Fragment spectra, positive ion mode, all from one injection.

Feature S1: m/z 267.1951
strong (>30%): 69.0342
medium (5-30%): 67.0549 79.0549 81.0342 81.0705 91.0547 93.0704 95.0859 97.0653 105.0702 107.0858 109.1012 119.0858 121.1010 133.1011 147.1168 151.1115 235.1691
Ion C16H27O3+, likely [M+H]+ of C16H26O3; structure open. Confidence 0.94. Collision energy 27.5.
Assigned peaks: 235.1691 C15H23O2+ (CH4O lost); 151.1115 C10H15O+; 147.1168 C11H15+; 133.1011 C10H13+; 121.1010 C9H13+; 119.0858 C9H11+; 109.1012 C8H13+; 107.0858 C8H11+; 105.0702 C8H9+; 97.0653 C6H9O+; 95.0859 C7H11+; 93.0704 C7H9+; 91.0547 C7H7+; 81.0705 C6H9+; 81.0342 C5H5O+; 79.0549 C6H7+; 69.0342 C4H5O+; 67.0549 C5H7+

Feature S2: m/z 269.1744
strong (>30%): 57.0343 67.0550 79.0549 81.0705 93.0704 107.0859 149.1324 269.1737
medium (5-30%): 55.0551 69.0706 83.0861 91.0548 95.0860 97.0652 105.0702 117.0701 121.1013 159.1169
The ion is C15H25O4+. Confidence 1.00. Collision energy 27.5.
Assigned peaks: 269.1737 C15H25O4+ precursor; 159.1169 C12H15+; 149.1324 C11H17+; 121.1013 C9H13+; 117.0701 C9H9+; 107.0859 C8H11+; 105.0702 C8H9+; 97.0652 C6H9O+; 95.0860 C7H11+; 93.0704 C7H9+; 91.0548 C7H7+; 83.0861 C6H11+; 81.0705 C6H9+; 79.0549 C6H7+; 69.0706 C5H9+; 67.0550 C5H7+; 57.0343 C3H5O+; 55.0551 C4H7+

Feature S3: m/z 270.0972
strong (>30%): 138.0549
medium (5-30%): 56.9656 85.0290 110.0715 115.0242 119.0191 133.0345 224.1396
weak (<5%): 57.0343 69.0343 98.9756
The ion is C12H16NO6+. Confidence 0.93. Collision energy 27.5.
Assigned peaks: 138.0549 C7H8NO2+; 85.0290 C4H5O2+; 69.0343 C4H5O+; 57.0343 C3H5O+

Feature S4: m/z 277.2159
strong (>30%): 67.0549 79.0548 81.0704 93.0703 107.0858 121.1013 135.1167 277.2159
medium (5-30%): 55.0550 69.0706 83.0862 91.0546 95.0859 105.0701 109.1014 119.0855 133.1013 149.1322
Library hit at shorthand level: FA 18:3;O | C18H30O3 | [M+H-H2O]+. Compound class: fatty acid. Collision energy 27.5.
Assigned peaks: 277.2159 C18H29O2+ precursor; 149.1322 C11H17+; 135.1167 C10H15+; 133.1013 C10H13+; 121.1013 C9H13+; 119.0855 C9H11+; 109.1014 C8H13+; 107.0858 C8H11+; 105.0701 C8H9+; 95.0859 C7H11+; 93.0703 C7H9+; 91.0546 C7H7+; 83.0862 C6H11+; 81.0704 C6H9+; 79.0548 C6H7+; 69.0706 C5H9+; 67.0549 C5H7+; 55.0550 C4H7+

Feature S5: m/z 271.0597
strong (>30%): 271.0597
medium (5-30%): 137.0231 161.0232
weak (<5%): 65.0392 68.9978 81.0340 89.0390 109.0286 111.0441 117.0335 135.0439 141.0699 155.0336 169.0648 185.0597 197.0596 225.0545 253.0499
The ion is C15H11O5+. Confidence 1.00. Collision energy 27.5.
Assigned peaks: 271.0597 C15H11O5+ precursor; 253.0499 C15H9O4+ (H2O lost); 225.0545 C14H9O3+ (CH2O2 lost); 197.0596 C13H9O2+ (C2H2O3 lost); 185.0597 C12H9O2+ (C3H2O3 lost); 169.0648 C12H9O+; 161.0232 C9H5O3+; 155.0336 C7H7O4+; 141.0699 C11H9+; 137.0231 C7H5O3+; 135.0439 C8H7O2+; 117.0335 C8H5O+; 109.0286 C6H5O2+; 89.0390 C7H5+; 81.0340 C5H5O+; 68.9978 C3HO2+; 65.0392 C5H5+

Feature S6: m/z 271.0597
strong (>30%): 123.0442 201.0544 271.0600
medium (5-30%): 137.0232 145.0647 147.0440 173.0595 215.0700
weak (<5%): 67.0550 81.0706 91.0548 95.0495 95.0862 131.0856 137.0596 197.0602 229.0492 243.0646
The ion is C15H11O5+. Confidence 1.00. Collision energy 27.5.
Assigned peaks: 271.0600 C15H11O5+ precursor; 243.0646 C14H11O4+ (CO lost); 229.0492 C13H9O4+ (C2H2O lost); 215.0700 C13H11O3+ (C2O2 lost); 201.0544 C12H9O3+ (C3H2O2 lost); 197.0602 C13H9O2+ (C2H2O3 lost); 173.0595 C11H9O2+ (C4H2O3 lost); 147.0440 C9H7O2+; 137.0232 C7H5O3+; 123.0442 C7H7O2+; 91.0548 C7H7+

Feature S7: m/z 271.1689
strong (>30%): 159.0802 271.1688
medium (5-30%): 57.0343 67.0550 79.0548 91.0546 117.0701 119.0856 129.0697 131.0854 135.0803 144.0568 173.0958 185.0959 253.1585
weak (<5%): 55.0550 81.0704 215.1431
The ion is C18H23O2+. Confidence 1.00. Collision energy 27.5.
Assigned peaks: 271.1688 C18H23O2+ precursor; 253.1585 C18H21O+ (H2O lost); 215.1431 C15H19O+ (C3H4O lost); 185.0959 C13H13O+ (C5H10O lost); 173.0958 C12H13O+ (C6H10O lost); 159.0802 C11H11O+; 144.0568 C10H8O+•; 135.0803 C9H11O+; 131.0854 C10H11+; 129.0697 C10H9+; 119.0856 C9H11+; 117.0701 C9H9+; 91.0546 C7H7+; 81.0704 C6H9+; 79.0548 C6H7+; 67.0550 C5H7+; 57.0343 C3H5O+; 55.0550 C4H7+

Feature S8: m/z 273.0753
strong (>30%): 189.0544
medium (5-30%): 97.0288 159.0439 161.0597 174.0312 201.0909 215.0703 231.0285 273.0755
The ion is C15H13O5+. Confidence 1.00. Collision energy 27.5.
Assigned peaks: 273.0755 C15H13O5+ precursor; 231.0285 C12H7O5+ (C3H6 lost); 215.0703 C13H11O3+ (C2H2O2 lost); 201.0909 C13H13O2+ (C2O3 lost); 189.0544 C11H9O3+ (C4H4O2 lost); 174.0312 C10H6O3+•; 161.0597 C10H9O2+; 159.0439 C10H7O2+; 97.0288 C5H5O2+

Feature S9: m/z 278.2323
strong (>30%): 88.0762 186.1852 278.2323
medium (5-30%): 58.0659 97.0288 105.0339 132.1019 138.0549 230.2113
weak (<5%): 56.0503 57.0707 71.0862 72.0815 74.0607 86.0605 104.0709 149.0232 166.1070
The ion is C14H32NO4+. Likely class: Organonitrogen compounds. Confidence 0.97. Collision energy 27.5.
Assigned peaks: 278.2323 C14H32NO4+ precursor; 230.2113 C13H28NO2+ (CH4O2 lost); 186.1852 C11H24NO+ (C3H8O3 lost); 166.1070 C6H16NO4+; 132.1019 C6H14NO2+; 104.0709 C4H10NO2+; 97.0288 C5H5O2+; 88.0762 C4H10NO+; 86.0605 C4H8NO+; 74.0607 C3H8NO+; 72.0815 C4H10N+; 71.0862 C5H11+; 58.0659 C3H8N+; 57.0707 C4H9+; 56.0503 C3H6N+

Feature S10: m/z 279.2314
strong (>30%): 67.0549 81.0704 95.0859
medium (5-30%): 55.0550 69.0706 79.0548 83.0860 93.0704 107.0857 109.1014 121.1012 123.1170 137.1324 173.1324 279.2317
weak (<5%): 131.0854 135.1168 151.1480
The ion is C18H31O2+. Likely class: Fatty Acyls. Confidence 1.00. Collision energy 27.5.
Assigned peaks: 279.2317 C18H31O2+ precursor; 151.1480 C11H19+; 137.1324 C10H17+; 135.1168 C10H15+; 131.0854 C10H11+; 123.1170 C9H15+; 121.1012 C9H13+; 109.1014 C8H13+; 107.0857 C8H11+; 95.0859 C7H11+; 93.0704 C7H9+; 83.0860 C6H11+; 81.0704 C6H9+; 79.0548 C6H7+; 69.0706 C5H9+; 67.0549 C5H7+; 55.0550 C4H7+

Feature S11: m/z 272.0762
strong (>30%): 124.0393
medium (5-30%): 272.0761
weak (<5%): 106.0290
Ion C11H14NO7+, likely [M+H]+ of C11H13NO7; structure open. Confidence 0.74. Collision energy 27.5.
Assigned peaks: 272.0761 C11H14NO7+ precursor; 124.0393 C6H6NO2+; 106.0290 C6H4NO+

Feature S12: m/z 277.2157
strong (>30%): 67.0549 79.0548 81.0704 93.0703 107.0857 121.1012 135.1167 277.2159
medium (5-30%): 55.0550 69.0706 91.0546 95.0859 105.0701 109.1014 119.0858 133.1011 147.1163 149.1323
[M+H-H2O]+ of FA 18:3;O, C18H30O3; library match, given at the level the spectrum supports. Class: fatty acid. Collision energy 27.5.
Assigned peaks: 277.2159 C18H29O2+ precursor; 149.1323 C11H17+; 147.1163 C11H15+; 135.1167 C10H15+; 133.1011 C10H13+; 121.1012 C9H13+; 119.0858 C9H11+; 109.1014 C8H13+; 107.0857 C8H11+; 105.0701 C8H9+; 95.0859 C7H11+; 93.0703 C7H9+; 91.0546 C7H7+; 81.0704 C6H9+; 79.0548 C6H7+; 69.0706 C5H9+; 67.0549 C5H7+; 55.0550 C4H7+

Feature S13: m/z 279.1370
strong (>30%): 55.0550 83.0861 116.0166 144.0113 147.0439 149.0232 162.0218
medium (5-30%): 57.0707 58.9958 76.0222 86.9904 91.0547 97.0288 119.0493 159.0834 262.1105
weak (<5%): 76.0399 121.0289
The ion is C11H23N2O4S+. Likely class: Carboxylic acids and derivatives. Confidence 0.99. Collision energy 27.5.
Assigned peaks: 262.1105 C11H20NO4S+ (NH3 lost); 162.0218 C5H8NO3S+; 159.0834 C8H15OS+; 149.0232 C8H5O3+; 147.0439 C9H7O2+; 144.0113 C5H6NO2S+; 121.0289 C7H5O2+; 119.0493 C8H7O+; 116.0166 C4H6NOS+; 97.0288 C5H5O2+; 91.0547 C7H7+; 86.9904 C3H3OS+; 83.0861 C6H11+; 76.0399 C2H6NO2+; 76.0222 C2H6NS+; 58.9958 C2H3S+; 57.0707 C4H9+; 55.0550 C4H7+

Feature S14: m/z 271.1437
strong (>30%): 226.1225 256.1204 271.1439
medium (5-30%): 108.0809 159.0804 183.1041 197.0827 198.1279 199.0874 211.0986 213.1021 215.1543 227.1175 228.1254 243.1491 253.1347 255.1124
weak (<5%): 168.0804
Ion C16H19N2O2+, likely [M+H]+ of C16H18N2O2; structure open. Confidence 0.88. Collision energy 27.5.
Assigned peaks: 271.1439 C16H19N2O2+ precursor; 256.1204 C15H16N2O2+•; 255.1124 C15H15N2O2+ (CH4 lost); 243.1491 C15H19N2O+ (CO lost); 228.1254 C14H16N2O+•; 227.1175 C14H15N2O+ (C2H4O lost); 226.1225 C15H16NO+ (CH3NO lost); 215.1543 C14H19N2+ (C2O2 lost); 213.1021 C13H13N2O+ (C3H6O lost); 211.0986 C14H13NO+•; 199.0874 C12H11N2O+ (C4H8O lost); 198.1279 C14H16N+ (C2H3NO2 lost); 197.0827 C13H11NO+•; 183.1041 C13H13N+•; 168.0804 C12H10N+; 159.0804 C11H11O+; 108.0809 C7H10N+

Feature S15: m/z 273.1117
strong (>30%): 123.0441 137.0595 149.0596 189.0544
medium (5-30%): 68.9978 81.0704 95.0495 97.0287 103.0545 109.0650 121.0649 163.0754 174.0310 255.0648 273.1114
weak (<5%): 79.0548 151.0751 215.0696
The ion is C16H17O4+. Likely class: Isoflavonoids. Confidence 1.00. Collision energy 27.5.
Assigned peaks: 273.1114 C16H17O4+ precursor; 215.0696 C13H11O3+ (C3H6O lost); 189.0544 C11H9O3+ (C5H8O lost); 163.0754 C10H11O2+; 151.0751 C9H11O2+; 149.0596 C9H9O2+; 137.0595 C8H9O2+; 123.0441 C7H7O2+; 121.0649 C8H9O+; 109.0650 C7H9O+; 103.0545 C8H7+; 97.0287 C5H5O2+; 95.0495 C6H7O+; 81.0704 C6H9+; 79.0548 C6H7+; 68.9978 C3HO2+

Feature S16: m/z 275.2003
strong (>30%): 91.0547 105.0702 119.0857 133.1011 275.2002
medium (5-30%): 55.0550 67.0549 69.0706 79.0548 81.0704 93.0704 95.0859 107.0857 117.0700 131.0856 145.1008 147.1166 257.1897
The ion is C18H27O2+. Likely class: Fatty Acyls. Confidence 1.00. Collision energy 27.5.
Assigned peaks: 275.2002 C18H27O2+ precursor; 257.1897 C18H25O+ (H2O lost); 147.1166 C11H15+; 145.1008 C11H13+; 133.1011 C10H13+; 131.0856 C10H11+; 119.0857 C9H11+; 117.0700 C9H9+; 107.0857 C8H11+; 105.0702 C8H9+; 95.0859 C7H11+; 93.0704 C7H9+; 91.0547 C7H7+; 81.0704 C6H9+; 79.0548 C6H7+; 69.0706 C5H9+; 67.0549 C5H7+; 55.0550 C4H7+

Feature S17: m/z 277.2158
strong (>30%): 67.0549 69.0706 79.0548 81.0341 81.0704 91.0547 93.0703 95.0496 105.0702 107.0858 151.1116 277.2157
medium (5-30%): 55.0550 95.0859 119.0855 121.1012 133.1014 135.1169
The ion is C18H29O2+. Confidence 1.00. Collision energy 27.5.
Assigned peaks: 277.2157 C18H29O2+ precursor; 151.1116 C10H15O+; 135.1169 C10H15+; 133.1014 C10H13+; 121.1012 C9H13+; 119.0855 C9H11+; 107.0858 C8H11+; 105.0702 C8H9+; 95.0859 C7H11+; 95.0496 C6H7O+; 93.0703 C7H9+; 91.0547 C7H7+; 81.0704 C6H9+; 81.0341 C5H5O+; 79.0548 C6H7+; 69.0706 C5H9+; 67.0549 C5H7+; 55.0550 C4H7+

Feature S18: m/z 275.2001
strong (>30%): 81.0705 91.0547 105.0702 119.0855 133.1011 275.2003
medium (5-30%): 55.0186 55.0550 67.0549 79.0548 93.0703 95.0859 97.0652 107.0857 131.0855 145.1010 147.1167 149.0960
The ion is C18H27O2+. Likely class: Fatty Acyls. Confidence 1.00. Collision energy 27.5.
Assigned peaks: 275.2003 C18H27O2+ precursor; 149.0960 C10H13O+; 147.1167 C11H15+; 145.1010 C11H13+; 133.1011 C10H13+; 131.0855 C10H11+; 119.0855 C9H11+; 107.0857 C8H11+; 105.0702 C8H9+; 97.0652 C6H9O+; 95.0859 C7H11+; 93.0703 C7H9+; 91.0547 C7H7+; 81.0705 C6H9+; 79.0548 C6H7+; 67.0549 C5H7+; 55.0550 C4H7+; 55.0186 C3H3O+

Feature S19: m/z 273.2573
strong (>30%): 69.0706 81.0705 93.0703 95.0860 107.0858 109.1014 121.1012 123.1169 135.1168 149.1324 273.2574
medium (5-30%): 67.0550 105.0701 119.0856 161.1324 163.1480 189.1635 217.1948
The ion is C20H33+. Confidence 1.00. Collision energy 27.5.
Assigned peaks: 273.2574 C20H33+ precursor; 217.1948 C16H25+ (C4H8 lost); 189.1635 C14H21+ (C6H12 lost); 163.1480 C12H19+; 161.1324 C12H17+; 149.1324 C11H17+; 135.1168 C10H15+; 123.1169 C9H15+; 121.1012 C9H13+; 119.0856 C9H11+; 109.1014 C8H13+; 107.0858 C8H11+; 105.0701 C8H9+; 95.0860 C7H11+; 93.0703 C7H9+; 81.0705 C6H9+; 69.0706 C5H9+; 67.0550 C5H7+

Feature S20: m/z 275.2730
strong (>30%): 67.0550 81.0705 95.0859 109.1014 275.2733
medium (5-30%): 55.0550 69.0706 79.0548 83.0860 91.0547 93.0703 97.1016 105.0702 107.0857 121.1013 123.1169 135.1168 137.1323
The ion is C20H35+. Confidence 1.00. Collision energy 27.5.
Assigned peaks: 275.2733 C20H35+ precursor; 137.1323 C10H17+; 135.1168 C10H15+; 123.1169 C9H15+; 121.1013 C9H13+; 109.1014 C8H13+; 107.0857 C8H11+; 105.0702 C8H9+; 97.1016 C7H13+; 95.0859 C7H11+; 93.0703 C7H9+; 91.0547 C7H7+; 83.0860 C6H11+; 81.0705 C6H9+; 79.0548 C6H7+; 69.0706 C5H9+; 67.0550 C5H7+; 55.0550 C4H7+
Chance of each structure for C20H36O [M+H-H2O]+: icosa-9,11,14-trien-8-ol, CCCCCC=CCC=CC=CC(O)CCCCCCC 0.06; 6R,7S-Epoxy-3Z,9Z-eicosadiene, CCC=CCC1OC1CC=CCCCCCCCCCC 0.04; not listed 0.90

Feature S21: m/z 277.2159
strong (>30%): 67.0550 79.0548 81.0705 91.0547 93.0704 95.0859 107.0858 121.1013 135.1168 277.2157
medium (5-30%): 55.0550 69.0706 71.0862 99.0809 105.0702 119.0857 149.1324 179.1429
The ion is C18H29O2+. Confidence 1.00. Collision energy 27.5.
Assigned peaks: 277.2157 C18H29O2+ precursor; 179.1429 C12H19O+ (C6H10O lost); 149.1324 C11H17+; 135.1168 C10H15+; 121.1013 C9H13+; 119.0857 C9H11+; 107.0858 C8H11+; 105.0702 C8H9+; 99.0809 C6H11O+; 95.0859 C7H11+; 93.0704 C7H9+; 91.0547 C7H7+; 81.0705 C6H9+; 79.0548 C6H7+; 71.0862 C5H11+; 69.0706 C5H9+; 67.0550 C5H7+; 55.0550 C4H7+

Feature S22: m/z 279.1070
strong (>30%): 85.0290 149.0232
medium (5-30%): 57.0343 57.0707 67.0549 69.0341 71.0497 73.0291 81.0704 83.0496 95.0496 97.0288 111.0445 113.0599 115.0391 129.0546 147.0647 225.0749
The ion is C11H19O8+. Likely class: Organooxygen compounds. Confidence 0.99. Collision energy 27.5.
Assigned peaks: 225.0749 C11H13O5+ (3 H2O lost); 149.0232 C8H5O3+; 147.0647 C6H11O4+; 129.0546 C6H9O3+; 115.0391 C5H7O3+; 113.0599 C6H9O2+; 111.0445 C6H7O2+; 97.0288 C5H5O2+; 95.0496 C6H7O+; 85.0290 C4H5O2+; 83.0496 C5H7O+; 81.0704 C6H9+; 73.0291 C3H5O2+; 71.0497 C4H7O+; 69.0341 C4H5O+; 67.0549 C5H7+; 57.0707 C4H9+; 57.0343 C3H5O+
Chance of each structure for C11H20O9 [M+H-H2O]+: CC1OC(OC2C(O)OCC(O)C2O)C(O)C(O)C1O 0.10; not listed 0.90

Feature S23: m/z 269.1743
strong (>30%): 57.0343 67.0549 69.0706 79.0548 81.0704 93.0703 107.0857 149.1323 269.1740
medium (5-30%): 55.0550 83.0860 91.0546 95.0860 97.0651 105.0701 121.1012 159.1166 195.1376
The ion is C15H25O4+. Confidence 1.00. Collision energy 27.5.
Assigned peaks: 269.1740 C15H25O4+ precursor; 195.1376 C12H19O2+ (C3H6O2 lost); 159.1166 C12H15+; 149.1323 C11H17+; 121.1012 C9H13+; 107.0857 C8H11+; 105.0701 C8H9+; 97.0651 C6H9O+; 95.0860 C7H11+; 93.0703 C7H9+; 91.0546 C7H7+; 83.0860 C6H11+; 81.0704 C6H9+; 79.0548 C6H7+; 69.0706 C5H9+; 67.0549 C5H7+; 57.0343 C3H5O+; 55.0550 C4H7+

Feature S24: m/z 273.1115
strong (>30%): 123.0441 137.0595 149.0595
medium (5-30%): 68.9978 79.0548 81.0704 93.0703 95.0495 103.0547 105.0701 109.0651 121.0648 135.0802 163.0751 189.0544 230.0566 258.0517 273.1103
The ion is C16H17O4+. Likely class: Isoflavonoids. Confidence 1.00. Collision energy 27.5.
Assigned peaks: 273.1103 C16H17O4+ precursor; 189.0544 C11H9O3+ (C5H8O lost); 163.0751 C10H11O2+; 149.0595 C9H9O2+; 137.0595 C8H9O2+; 135.0802 C9H11O+; 123.0441 C7H7O2+; 121.0648 C8H9O+; 109.0651 C7H9O+; 105.0701 C8H9+; 103.0547 C8H7+; 95.0495 C6H7O+; 93.0703 C7H9+; 81.0704 C6H9+; 79.0548 C6H7+; 68.9978 C3HO2+

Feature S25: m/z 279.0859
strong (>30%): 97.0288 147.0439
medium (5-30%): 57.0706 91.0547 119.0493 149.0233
The ion is C14H15O6+. Likely class: Cinnamic acids and derivatives. Confidence 1.00. Collision energy 27.5.
Assigned peaks: 149.0233 C8H5O3+; 147.0439 C9H7O2+; 119.0493 C8H7O+; 97.0288 C5H5O2+; 91.0547 C7H7+; 57.0706 C4H9+
Chance of each structure for C14H16O7 [M+H-H2O]+: O=C(C=Cc1ccc(O)cc1)OCC1OC(O)C(O)C1O 0.43; O=C(C=Cc1ccc(O)cc1)OC1C(O)OCC(O)C1O 0.18; not listed 0.39

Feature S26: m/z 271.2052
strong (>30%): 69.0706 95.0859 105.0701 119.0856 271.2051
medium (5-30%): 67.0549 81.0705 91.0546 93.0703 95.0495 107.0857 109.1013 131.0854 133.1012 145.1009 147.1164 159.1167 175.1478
The ion is C19H27O+. Confidence 1.00. Collision energy 27.5.
Assigned peaks: 271.2051 C19H27O+ precursor; 175.1478 C13H19+ (C6H8O lost); 159.1167 C12H15+; 147.1164 C11H15+; 145.1009 C11H13+; 133.1012 C10H13+; 131.0854 C10H11+; 119.0856 C9H11+; 109.1013 C8H13+; 107.0857 C8H11+; 105.0701 C8H9+; 95.0859 C7H11+; 95.0495 C6H7O+; 93.0703 C7H9+; 91.0546 C7H7+; 81.0705 C6H9+; 69.0706 C5H9+; 67.0549 C5H7+

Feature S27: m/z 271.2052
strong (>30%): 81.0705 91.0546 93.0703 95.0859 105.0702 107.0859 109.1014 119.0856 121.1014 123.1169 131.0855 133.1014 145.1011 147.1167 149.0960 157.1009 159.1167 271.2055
The ion is C19H27O+. Confidence 1.00. Collision energy 27.5.
Assigned peaks: 271.2055 C19H27O+ precursor; 159.1167 C12H15+; 157.1009 C12H13+; 149.0960 C10H13O+; 147.1167 C11H15+; 145.1011 C11H13+; 133.1014 C10H13+; 131.0855 C10H11+; 123.1169 C9H15+; 121.1014 C9H13+; 119.0856 C9H11+; 109.1014 C8H13+; 107.0859 C8H11+; 105.0702 C8H9+; 95.0859 C7H11+; 93.0703 C7H9+; 91.0546 C7H7+; 81.0705 C6H9+

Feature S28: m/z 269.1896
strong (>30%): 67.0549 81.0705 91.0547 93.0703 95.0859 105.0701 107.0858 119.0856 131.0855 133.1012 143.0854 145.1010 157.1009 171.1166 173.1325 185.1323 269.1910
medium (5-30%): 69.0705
The ion is C19H25O+. Confidence 1.00. Collision energy 27.5.
Assigned peaks: 269.1910 C19H25O+ precursor; 185.1323 C14H17+ (C5H8O lost); 173.1325 C13H17+ (C6H8O lost); 171.1166 C13H15+ (C6H10O lost); 157.1009 C12H13+; 145.1010 C11H13+; 143.0854 C11H11+; 133.1012 C10H13+; 131.0855 C10H11+; 119.0856 C9H11+; 107.0858 C8H11+; 105.0701 C8H9+; 95.0859 C7H11+; 93.0703 C7H9+; 91.0547 C7H7+; 81.0705 C6H9+; 69.0705 C5H9+; 67.0549 C5H7+

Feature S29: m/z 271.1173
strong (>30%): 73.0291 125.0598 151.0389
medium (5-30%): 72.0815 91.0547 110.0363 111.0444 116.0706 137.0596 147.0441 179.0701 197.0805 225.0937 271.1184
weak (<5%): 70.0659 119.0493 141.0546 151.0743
Ion C13H19O6+, likely [M+H]+ of C13H18O6; structure open. Likely class: Organooxygen compounds. Confidence 0.96. Collision energy 27.5.
Assigned peaks: 271.1184 C13H19O6+ precursor; 197.0805 C10H13O4+ (C3H6O2 lost); 179.0701 C10H11O3+ (C3H8O3 lost); 151.0743 C9H11O2+; 151.0389 C8H7O3+; 147.0441 C9H7O2+; 141.0546 C7H9O3+; 137.0596 C8H9O2+; 125.0598 C7H9O2+; 119.0493 C8H7O+; 111.0444 C6H7O2+; 91.0547 C7H7+; 73.0291 C3H5O2+
Chance of each structure for C13H18O6 [M+H]+: COc1cc(C(=O)CCOCC(O)CO)ccc1O (in silico) 0.18; not listed 0.82
